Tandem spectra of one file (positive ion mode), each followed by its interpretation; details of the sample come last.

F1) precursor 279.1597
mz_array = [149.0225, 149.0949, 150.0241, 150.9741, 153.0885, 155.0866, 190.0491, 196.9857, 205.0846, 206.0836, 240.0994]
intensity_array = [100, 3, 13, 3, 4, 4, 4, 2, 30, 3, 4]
ann = ["C8H5O3+", "", "", "", "", "", "", "", "C12H13O3+ (loss of C4H10O)", "", ""]
Call: Likely formula C16H22O4 ([M+H]+, ion C16H23O4+). Class: Benzene and substituted derivatives. Estimated probability 0.99. Retention 377 s.

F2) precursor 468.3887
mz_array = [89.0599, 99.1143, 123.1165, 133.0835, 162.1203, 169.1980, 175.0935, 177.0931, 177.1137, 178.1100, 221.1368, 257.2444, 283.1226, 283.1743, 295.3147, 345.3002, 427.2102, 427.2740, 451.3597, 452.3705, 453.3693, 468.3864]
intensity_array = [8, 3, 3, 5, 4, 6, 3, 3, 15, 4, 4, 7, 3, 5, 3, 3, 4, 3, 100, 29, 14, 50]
ann = ["", "", "", "", "", "", "", "", "", "", "", "", "", "C12H27O7+", "", "", "", "", "C24H51O7+ (loss of NH3)", "", "", "precursor"]
Call: Composition C24H54NO7+; not identified further. This ion alone may not settle the call. Estimated probability 0.95. Retention 396 s.

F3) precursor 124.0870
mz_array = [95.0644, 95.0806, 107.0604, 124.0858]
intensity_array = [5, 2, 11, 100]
ann = ["", "", "C6H7N2+ (loss of NH3)", "precursor"]
Call: Likely formula C6H9N3 ([M+H]+, ion C6H10N3+). Estimated probability 0.94. Retention 402 s.

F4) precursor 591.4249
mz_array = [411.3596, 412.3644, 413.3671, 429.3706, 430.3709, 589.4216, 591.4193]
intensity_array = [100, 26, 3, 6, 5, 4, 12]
ann = ["C29H47O+", "", "", "C29H49O2+", "", "", "precursor"]
Call: Likely formula C35H58O7 ([M+H]+, ion C35H59O7+). Estimated probability 0.95. Retention 429 s.
Candidates for C35H58O7 [M+H]+, with the chance of each: 47% CCC(CCC(C)C1CCC2C3C(=O)C=C4CC(OC5OC(CO)C(O)C(O)C5O)CCC4(C)C3CCC12C)C(C)C; 53% not listed

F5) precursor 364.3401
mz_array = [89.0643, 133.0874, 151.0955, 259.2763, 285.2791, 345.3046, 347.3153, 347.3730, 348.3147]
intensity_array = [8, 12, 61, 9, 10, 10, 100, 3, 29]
ann = ["", "", "C6H15O4+", "", "C18H37O2+ (loss of C2H9NO2)", "", "C20H43O4+ (loss of NH3)", "", ""]
Call: Likely formula C20H42O4 ([M+NH4]+, ion C20H46NO4+). Estimated probability 0.97. Retention 438 s.
Candidates for C20H42O4 [M+NH4]+, with the chance of each: 47% 2-[2-(2-tetradecoxyethoxy)ethoxy]ethanol, CCCCCCCCCCCCCCOCCOCCOCCO; 53% not listed

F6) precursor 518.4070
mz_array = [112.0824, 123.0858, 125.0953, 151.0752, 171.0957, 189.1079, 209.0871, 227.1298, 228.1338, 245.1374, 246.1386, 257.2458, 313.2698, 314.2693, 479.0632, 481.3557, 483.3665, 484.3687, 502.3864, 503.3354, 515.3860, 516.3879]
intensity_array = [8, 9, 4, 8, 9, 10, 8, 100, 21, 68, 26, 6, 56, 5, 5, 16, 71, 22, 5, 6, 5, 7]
ann = ["", "", "C8H13O+", "C9H11O2+", "", "", "", "C15H17NO+•", "", "C12H21O5+", "", "C16H33O2+", "", "C18H36NO3+", "", "", "C28H51O6+ (loss of H2O + NH3)", "", "", "", "", ""]
Call: Composition C28H56NO7+; not identified further. Estimated probability 1.00. Retention 462 s.

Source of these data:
Species: Homo sapiens
Instrument: maXis
Study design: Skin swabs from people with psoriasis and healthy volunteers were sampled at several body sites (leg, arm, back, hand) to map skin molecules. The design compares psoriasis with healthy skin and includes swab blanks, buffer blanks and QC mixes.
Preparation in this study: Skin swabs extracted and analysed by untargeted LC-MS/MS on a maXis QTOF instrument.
Clinical group: healthy
Material: skin swab
Project: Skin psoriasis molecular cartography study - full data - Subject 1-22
Keywords: Skin, Psoriasis
